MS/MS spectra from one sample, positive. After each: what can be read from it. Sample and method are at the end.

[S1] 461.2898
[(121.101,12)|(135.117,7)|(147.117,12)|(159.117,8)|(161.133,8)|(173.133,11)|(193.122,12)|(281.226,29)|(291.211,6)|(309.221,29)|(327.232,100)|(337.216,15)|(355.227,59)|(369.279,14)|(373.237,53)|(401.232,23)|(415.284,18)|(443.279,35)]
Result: Composition C27H41O6+; not identified further. Retention 636 s.
Peak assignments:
121.101 C9H13+
135.117 C10H15+
147.117 C11H15+
159.117 C12H15+
161.133 C12H17+
173.133 C13H17+
193.122 C12H17O2+
281.226 C21H29+ (loss of C6H12O6)
309.221 C22H29O+ (loss of C5H12O5)
327.232 C22H31O2+ (loss of C5H10O4)
355.227 C23H31O3+ (loss of C4H10O3)
369.279 C25H37O2+ (loss of C2H4O4)
373.237 C23H33O4+ (loss of C4H8O2)
401.232 C24H33O5+ (loss of C3H8O)
415.284 C26H39O4+ (loss of CH2O2)
443.279 C27H39O5+ (loss of H2O)

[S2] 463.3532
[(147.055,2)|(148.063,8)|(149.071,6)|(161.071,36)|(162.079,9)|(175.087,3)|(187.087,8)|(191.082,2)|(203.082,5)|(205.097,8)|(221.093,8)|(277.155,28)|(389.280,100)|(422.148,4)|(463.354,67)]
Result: Ion formula probably C27H47N2O4+. Retention 630 s.
Peak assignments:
149.071 C8H9N2O+
161.071 C9H9N2O+
187.087 C11H11N2O+
203.082 C11H11N2O2+
205.097 C11H13N2O2+
221.093 C11H13N2O3+
277.155 C15H21N2O3+ (loss of C12H26O)
389.280 C23H37N2O3+ (loss of C4H10O)
463.354 C27H47N2O4+ (precursor)

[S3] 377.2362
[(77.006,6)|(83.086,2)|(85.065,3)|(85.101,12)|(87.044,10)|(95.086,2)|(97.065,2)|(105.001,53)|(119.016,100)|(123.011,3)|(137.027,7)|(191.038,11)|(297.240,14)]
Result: C19H37O5S+; most likely C19H36O5S as [M+H]+. No structure assigned. Class: Carboxylic acids and derivatives. Retention 649 s.
Peak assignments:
77.006 C2H5OS+
85.101 C6H13+
87.044 C4H7O2+
105.001 C3H5O2S+
119.016 C4H7O2S+
137.027 C4H9O3S+
191.038 C7H11O4S+ (loss of C12H26O)

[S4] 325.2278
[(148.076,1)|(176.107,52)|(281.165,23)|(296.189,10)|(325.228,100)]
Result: Composition C21H29N2O+; not identified further. Class: Benzene and substituted derivatives. Retention 630 s.
Peak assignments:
176.107 C11H14NO+ (loss of C10H15N)
281.165 C18H21N2O+ (loss of C3H8)
296.189 C19H24N2O+•
325.228 C21H29N2O+ (precursor)

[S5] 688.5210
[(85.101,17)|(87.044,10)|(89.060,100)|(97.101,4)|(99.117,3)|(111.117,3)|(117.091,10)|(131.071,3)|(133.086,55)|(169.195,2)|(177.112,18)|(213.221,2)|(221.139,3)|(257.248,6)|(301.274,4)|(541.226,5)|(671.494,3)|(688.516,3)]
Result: Level 3: related to the [M+NH4]+ ion of Polidocanol, CCCCCCCCCCCCOCCOCCOCCOCCOCCOCCOCCOCCOCCO, with +C4H8O2 (+88.0524 Da). Formula C34H70O12, [M+NH4]+. The link is tentative. Retention 649 s.
Peak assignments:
85.101 C6H13+
87.044 C4H7O2+
89.060 C4H9O2+
97.101 C7H13+
99.117 C7H15+
111.117 C8H15+
117.091 C6H13O2+
131.071 C6H11O3+
133.086 C6H13O3+
169.195 C12H25+
177.112 C8H17O4+
213.221 C14H29O+
221.139 C10H21O5+
257.248 C16H33O2+
301.274 C18H37O3+
671.494 C34H71O12+ (loss of NH3)
688.516 C34H74NO12+ (precursor)

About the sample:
Source given for the study: environmental samples
Instrument: Q Exactive
Preparation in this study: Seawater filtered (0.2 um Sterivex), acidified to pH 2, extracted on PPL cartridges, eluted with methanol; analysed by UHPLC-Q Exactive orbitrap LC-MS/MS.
Sample: material: seawater dissolved organic matter extract; setting: dark incubation experiment; extract: PPL solid-phase extraction, methanol eluate
Project: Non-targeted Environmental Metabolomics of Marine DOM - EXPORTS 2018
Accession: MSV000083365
